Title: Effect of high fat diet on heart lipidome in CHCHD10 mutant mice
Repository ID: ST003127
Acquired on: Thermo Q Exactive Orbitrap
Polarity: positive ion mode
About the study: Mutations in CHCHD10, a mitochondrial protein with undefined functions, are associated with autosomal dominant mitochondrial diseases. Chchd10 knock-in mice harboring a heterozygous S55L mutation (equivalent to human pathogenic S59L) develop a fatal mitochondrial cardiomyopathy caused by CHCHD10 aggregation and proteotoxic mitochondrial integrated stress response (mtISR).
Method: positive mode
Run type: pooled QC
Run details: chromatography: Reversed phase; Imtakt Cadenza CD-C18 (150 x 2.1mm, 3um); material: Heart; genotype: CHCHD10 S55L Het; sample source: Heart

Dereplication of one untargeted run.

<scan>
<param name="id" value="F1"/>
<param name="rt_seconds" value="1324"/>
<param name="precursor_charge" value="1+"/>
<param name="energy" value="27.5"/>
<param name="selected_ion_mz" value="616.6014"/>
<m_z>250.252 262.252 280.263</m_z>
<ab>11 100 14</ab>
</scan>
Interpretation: Composition C41H78NO2+; not identified further. Likely class: Fatty Acyls. Estimated probability 0.99.
Peaks: 250.252 C17H32N+; 262.252 C18H32N+; 280.263 C18H34NO+

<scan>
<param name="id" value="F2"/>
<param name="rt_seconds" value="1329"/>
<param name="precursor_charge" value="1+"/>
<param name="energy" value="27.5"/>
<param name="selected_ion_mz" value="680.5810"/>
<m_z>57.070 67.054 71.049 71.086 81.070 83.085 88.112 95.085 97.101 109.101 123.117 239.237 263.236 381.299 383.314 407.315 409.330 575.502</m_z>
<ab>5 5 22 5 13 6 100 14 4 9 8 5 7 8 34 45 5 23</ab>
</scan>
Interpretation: Composition C41H78NO6+; not identified further. Likely class: Glycerolipids. Estimated probability 0.99.
Peaks: 57.070 C4H9+; 67.054 C5H7+; 71.049 C4H7O+; 71.086 C5H11+; 81.070 C6H9+; 83.085 C6H11+; 95.085 C7H11+; 97.101 C7H13+; 109.101 C8H13+; 123.117 C9H15+; 239.237 C16H31O+; 263.236 C18H31O+; 381.299 C23H41O4+; 383.314 C23H43O4+; 407.315 C25H43O4+; 409.330 C25H45O4+; 575.502 C37H67O4+

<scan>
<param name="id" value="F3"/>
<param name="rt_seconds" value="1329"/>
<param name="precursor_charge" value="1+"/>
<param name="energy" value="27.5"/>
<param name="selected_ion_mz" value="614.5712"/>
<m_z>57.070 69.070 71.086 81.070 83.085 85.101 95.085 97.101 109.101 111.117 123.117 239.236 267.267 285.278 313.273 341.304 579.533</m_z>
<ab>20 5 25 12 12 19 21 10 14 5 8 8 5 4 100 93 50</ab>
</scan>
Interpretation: Fragments are those of a diacylglycerol. Mass fits DG 16:0_18:0, C37H72O5, as [M+NH4]+.
Peaks: 57.070 C4H9+; 69.070 C5H9+; 71.086 C5H11+; 81.070 C6H9+; 83.085 C6H11+; 85.101 C6H13+; 95.085 C7H11+; 97.101 C7H13+; 109.101 C8H13+; 111.117 C8H15+; 123.117 C9H15+; 239.236 C16H31O+; 267.267 C18H35O+; 285.278 C18H37O2+; 313.273 C19H37O3+; 341.304 C21H41O3+; 579.533 C37H71O4+ loss of H2O + NH3

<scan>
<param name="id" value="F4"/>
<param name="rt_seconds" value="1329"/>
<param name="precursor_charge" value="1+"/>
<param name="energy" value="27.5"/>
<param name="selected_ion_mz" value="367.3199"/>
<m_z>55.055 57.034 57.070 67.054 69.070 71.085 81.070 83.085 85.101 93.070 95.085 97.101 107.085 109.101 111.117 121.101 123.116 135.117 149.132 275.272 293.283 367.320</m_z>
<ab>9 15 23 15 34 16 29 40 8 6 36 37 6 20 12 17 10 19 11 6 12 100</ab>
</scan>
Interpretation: Composition C23H43O3+; not identified further. Likely class: Glycerolipids. Estimated probability 1.00.
Peaks: 55.055 C4H7+; 57.034 C3H5O+; 57.070 C4H9+; 67.054 C5H7+; 69.070 C5H9+; 71.085 C5H11+; 81.070 C6H9+; 83.085 C6H11+; 85.101 C6H13+; 93.070 C7H9+; 95.085 C7H11+; 97.101 C7H13+; 107.085 C8H11+; 109.101 C8H13+; 111.117 C8H15+; 121.101 C9H13+; 123.116 C9H15+; 135.117 C10H15+; 149.132 C11H17+; 275.272 C20H35+ loss of C3H8O3; 293.283 C20H37O+ loss of C3H6O2; 367.320 precursor

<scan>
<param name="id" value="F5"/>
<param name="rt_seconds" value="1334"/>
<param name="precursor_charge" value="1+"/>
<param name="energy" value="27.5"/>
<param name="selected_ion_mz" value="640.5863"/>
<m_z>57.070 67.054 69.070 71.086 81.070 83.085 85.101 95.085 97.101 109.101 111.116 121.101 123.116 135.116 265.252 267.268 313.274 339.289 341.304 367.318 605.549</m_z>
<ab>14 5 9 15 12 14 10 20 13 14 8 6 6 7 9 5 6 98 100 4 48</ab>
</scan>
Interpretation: Fragments are those of a diacylglycerol. Mass fits DG 18:0_18:1, C39H74O5, as [M+NH4]+.
Peaks: 57.070 C4H9+; 67.054 C5H7+; 69.070 C5H9+; 71.086 C5H11+; 81.070 C6H9+; 83.085 C6H11+; 85.101 C6H13+; 95.085 C7H11+; 97.101 C7H13+; 109.101 C8H13+; 111.116 C8H15+; 121.101 C9H13+; 123.116 C9H15+; 135.116 C10H15+; 265.252 C18H33O+; 267.268 C18H35O+; 313.274 C19H37O3+; 339.289 C21H39O3+; 341.304 C21H41O3+; 605.549 C39H73O4+ loss of H2O + NH3

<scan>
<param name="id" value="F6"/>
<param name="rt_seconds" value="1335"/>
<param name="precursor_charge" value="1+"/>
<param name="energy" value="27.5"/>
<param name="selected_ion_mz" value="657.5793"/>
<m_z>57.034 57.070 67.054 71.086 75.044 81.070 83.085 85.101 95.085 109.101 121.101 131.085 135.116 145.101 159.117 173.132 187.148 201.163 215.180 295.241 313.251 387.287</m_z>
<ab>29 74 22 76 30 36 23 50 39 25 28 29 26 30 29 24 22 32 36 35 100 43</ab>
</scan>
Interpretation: Composition C43H77O4+; not identified further. Likely class: Glycerolipids. Estimated probability 1.00.
Peaks: 57.034 C3H5O+; 57.070 C4H9+; 67.054 C5H7+; 71.086 C5H11+; 75.044 C3H7O2+; 81.070 C6H9+; 83.085 C6H11+; 85.101 C6H13+; 95.085 C7H11+; 109.101 C8H13+; 121.101 C9H13+; 131.085 C10H11+; 135.116 C10H15+; 145.101 C11H13+; 159.117 C12H15+; 173.132 C13H17+; 187.148 C14H19+; 201.163 C15H21+; 215.180 C16H23+; 295.241 C22H31+; 313.251 C22H33O+

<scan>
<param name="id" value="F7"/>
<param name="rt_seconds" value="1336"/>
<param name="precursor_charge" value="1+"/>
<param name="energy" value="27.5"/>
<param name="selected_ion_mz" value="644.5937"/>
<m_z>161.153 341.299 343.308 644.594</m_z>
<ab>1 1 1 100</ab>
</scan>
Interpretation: [M+Na]+ of Cer 40:1;O2, C40H79NO3. This ion alone may not settle the call. Estimated probability 0.91.
Peaks: 161.153 C9H21O2+; 644.594 precursor

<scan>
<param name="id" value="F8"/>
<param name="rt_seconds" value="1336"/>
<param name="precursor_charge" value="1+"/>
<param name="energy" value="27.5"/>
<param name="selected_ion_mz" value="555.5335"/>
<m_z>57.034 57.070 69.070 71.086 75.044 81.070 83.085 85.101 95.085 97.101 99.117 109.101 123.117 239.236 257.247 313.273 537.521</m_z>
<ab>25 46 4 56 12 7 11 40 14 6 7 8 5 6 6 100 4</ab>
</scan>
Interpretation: Composition C35H71O4+; not identified further. Likely class: Glycerolipids. Estimated probability 1.00.
Peaks: 57.034 C3H5O+; 57.070 C4H9+; 69.070 C5H9+; 71.086 C5H11+; 75.044 C3H7O2+; 81.070 C6H9+; 83.085 C6H11+; 85.101 C6H13+; 95.085 C7H11+; 97.101 C7H13+; 99.117 C7H15+; 109.101 C8H13+; 123.117 C9H15+; 239.236 C16H31O+; 257.247 C16H33O2+; 313.273 C19H37O3+

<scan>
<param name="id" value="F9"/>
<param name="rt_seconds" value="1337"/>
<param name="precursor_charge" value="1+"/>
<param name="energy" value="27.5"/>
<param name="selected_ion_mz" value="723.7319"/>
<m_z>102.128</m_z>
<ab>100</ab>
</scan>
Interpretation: C46H95N2O3+ fits the precursor and fragments; [M+H]+ of C46H94N2O3. Structure not assigned.
Peaks: 102.128 C6H16N+

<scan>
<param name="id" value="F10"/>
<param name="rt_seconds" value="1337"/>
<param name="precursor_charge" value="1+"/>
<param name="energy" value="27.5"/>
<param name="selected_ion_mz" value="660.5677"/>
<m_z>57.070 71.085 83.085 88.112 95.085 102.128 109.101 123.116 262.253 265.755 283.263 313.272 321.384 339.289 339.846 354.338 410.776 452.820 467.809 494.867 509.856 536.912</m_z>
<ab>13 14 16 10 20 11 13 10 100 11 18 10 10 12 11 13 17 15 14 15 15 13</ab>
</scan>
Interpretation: [M+K]+ of Cer 40:1;O2, C40H79NO3. This ion alone may not settle the call. Estimated probability 0.91.
Peaks: 57.070 C4H9+; 71.085 C5H11+; 83.085 C6H11+; 88.112 C5H14N+; 95.085 C7H11+; 102.128 C6H16N+; 109.101 C8H13+; 123.116 C9H15+; 262.253 C18H32N+; 283.263 C18H35O2+; 313.272 C19H37O3+; 339.289 C21H39O3+

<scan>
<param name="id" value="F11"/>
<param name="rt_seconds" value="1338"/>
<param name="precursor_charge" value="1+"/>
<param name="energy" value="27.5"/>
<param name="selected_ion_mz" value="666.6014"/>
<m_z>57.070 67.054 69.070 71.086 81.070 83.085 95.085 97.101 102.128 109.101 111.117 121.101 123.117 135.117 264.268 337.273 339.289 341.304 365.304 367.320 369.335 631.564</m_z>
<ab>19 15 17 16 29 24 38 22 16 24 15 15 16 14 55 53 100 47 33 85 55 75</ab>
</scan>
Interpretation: Composition C41H80NO5+; not identified further. Likely class: Glycerolipids. Estimated probability 1.00.
Peaks: 57.070 C4H9+; 67.054 C5H7+; 69.070 C5H9+; 71.086 C5H11+; 81.070 C6H9+; 83.085 C6H11+; 95.085 C7H11+; 97.101 C7H13+; 109.101 C8H13+; 111.117 C8H15+; 121.101 C9H13+; 123.117 C9H15+; 135.117 C10H15+; 264.268 C18H34N+; 337.273 C21H37O3+; 339.289 C21H39O3+; 341.304 C21H41O3+; 365.304 C23H41O3+; 367.320 C23H43O3+; 369.335 C23H45O3+; 631.564 C41H75O4+ loss of H2O + NH3

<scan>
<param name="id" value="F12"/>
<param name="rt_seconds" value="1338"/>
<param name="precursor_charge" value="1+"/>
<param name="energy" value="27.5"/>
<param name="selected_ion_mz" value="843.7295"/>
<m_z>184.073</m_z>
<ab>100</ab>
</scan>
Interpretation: Composition C49H100N2O6P+; not identified further. Estimated probability 0.99.

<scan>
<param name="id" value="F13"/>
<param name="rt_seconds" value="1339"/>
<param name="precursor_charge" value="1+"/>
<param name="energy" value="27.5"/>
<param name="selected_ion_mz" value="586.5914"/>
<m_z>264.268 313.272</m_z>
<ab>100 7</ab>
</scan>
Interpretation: Composition C40H76NO+; not identified further. Likely class: Sphingolipids. Estimated probability 0.92.
Peaks: 264.268 C18H34N+

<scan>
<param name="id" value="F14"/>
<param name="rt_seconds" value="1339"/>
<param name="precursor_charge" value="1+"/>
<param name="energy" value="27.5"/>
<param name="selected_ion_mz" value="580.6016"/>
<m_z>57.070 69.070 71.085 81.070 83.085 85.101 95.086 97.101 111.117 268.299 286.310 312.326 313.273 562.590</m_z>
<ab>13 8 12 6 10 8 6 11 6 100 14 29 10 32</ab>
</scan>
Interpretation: Ion C38H78NO2+, likely [M+H]+ of C38H77NO2; structure open. Estimated probability 0.90.
Peaks: 57.070 C4H9+; 69.070 C5H9+; 71.085 C5H11+; 81.070 C6H9+; 83.085 C6H11+; 85.101 C6H13+; 95.086 C7H11+; 97.101 C7H13+; 111.117 C8H15+; 268.299 C18H38N+; 286.310 C18H40NO+; 312.326 C20H42NO+; 562.590 C38H76NO+ loss of H2O
Chance of each structure for C38H77NO2 [M+H]+: N-[(2S,3R)-3-hydroxyoctadecan-2-yl]icosanamide, CCCCCCCCCCCCCCCCCCCC(=O)NC(C)C(O)CCCCCCCCCCCCCCC (0.28); N-(1-hydroxyoctadecan-2-yl)icosanamide, CCCCCCCCCCCCCCCCCCCC(=O)NC(CO)CCCCCCCCCCCCCCCC (0.07); none of these (0.65)

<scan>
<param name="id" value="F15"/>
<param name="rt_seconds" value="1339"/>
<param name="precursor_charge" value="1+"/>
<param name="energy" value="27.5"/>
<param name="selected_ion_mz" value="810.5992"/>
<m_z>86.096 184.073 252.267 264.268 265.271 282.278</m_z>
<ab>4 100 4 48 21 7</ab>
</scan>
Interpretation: [M+H]+ of PC 38:4, C46H84NO8P. Estimated probability 0.95.
Peaks: 86.096 C5H12N+; 252.267 C17H34N+; 264.268 C18H34N+; 282.278 C18H36NO+

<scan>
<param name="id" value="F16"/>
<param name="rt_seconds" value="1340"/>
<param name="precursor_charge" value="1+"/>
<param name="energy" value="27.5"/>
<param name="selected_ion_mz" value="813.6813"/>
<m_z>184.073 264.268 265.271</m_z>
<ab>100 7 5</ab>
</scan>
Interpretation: Lipid: SM 42:2;O2 (C47H93N2O6P, [M+H]+).
Peaks: 264.268 C18H34N+

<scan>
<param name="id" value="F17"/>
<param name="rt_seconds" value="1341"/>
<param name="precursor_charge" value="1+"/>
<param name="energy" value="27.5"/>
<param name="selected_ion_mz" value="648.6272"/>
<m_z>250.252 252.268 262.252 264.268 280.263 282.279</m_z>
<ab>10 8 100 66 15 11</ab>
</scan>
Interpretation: Cer 42:2;O2, C42H81NO3, [M+H]+; ceramide by its class-specific fragments.
Peaks: 250.252 C17H32N+; 252.268 C17H34N+; 262.252 C18H32N+; 264.268 C18H34N+; 280.263 C18H34NO+; 282.279 C18H36NO+

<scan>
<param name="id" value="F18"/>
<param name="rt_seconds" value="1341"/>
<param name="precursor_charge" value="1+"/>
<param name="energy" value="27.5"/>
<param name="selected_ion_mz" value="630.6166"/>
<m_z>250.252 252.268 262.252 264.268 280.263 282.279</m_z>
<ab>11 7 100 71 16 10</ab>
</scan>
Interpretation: Level 3: Cer 42:2;O2 | C42H81NO3 | [M+H-H2O]+.
Peaks: 250.252 C17H32N+; 252.268 C17H34N+; 262.252 C18H32N+; 264.268 C18H34N+; 280.263 C18H34NO+; 282.279 C18H36NO+

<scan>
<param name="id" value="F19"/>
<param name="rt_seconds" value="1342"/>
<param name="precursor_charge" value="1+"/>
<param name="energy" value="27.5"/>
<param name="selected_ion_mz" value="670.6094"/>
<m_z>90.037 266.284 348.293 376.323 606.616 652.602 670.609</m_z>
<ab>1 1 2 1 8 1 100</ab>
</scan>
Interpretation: [M+Na]+ of Cer 42:2;O2, C42H81NO3. This ion alone may not settle the call. Estimated probability 0.93.
Peaks: 266.284 C18H36N+; 606.616 C40H80NO2+ loss of C2HNaO; 670.609 precursor

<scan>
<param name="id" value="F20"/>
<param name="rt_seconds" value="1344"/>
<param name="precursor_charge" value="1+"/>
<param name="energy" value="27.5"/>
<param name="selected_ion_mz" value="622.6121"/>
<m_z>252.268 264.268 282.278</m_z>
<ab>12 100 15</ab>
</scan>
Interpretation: [M+H]+ of Cer 18:1;O2/22:0, C40H79NO3 (rule-based lipid annotation).
Peaks: 252.268 C17H34N+; 264.268 C18H34N+; 282.278 C18H36NO+
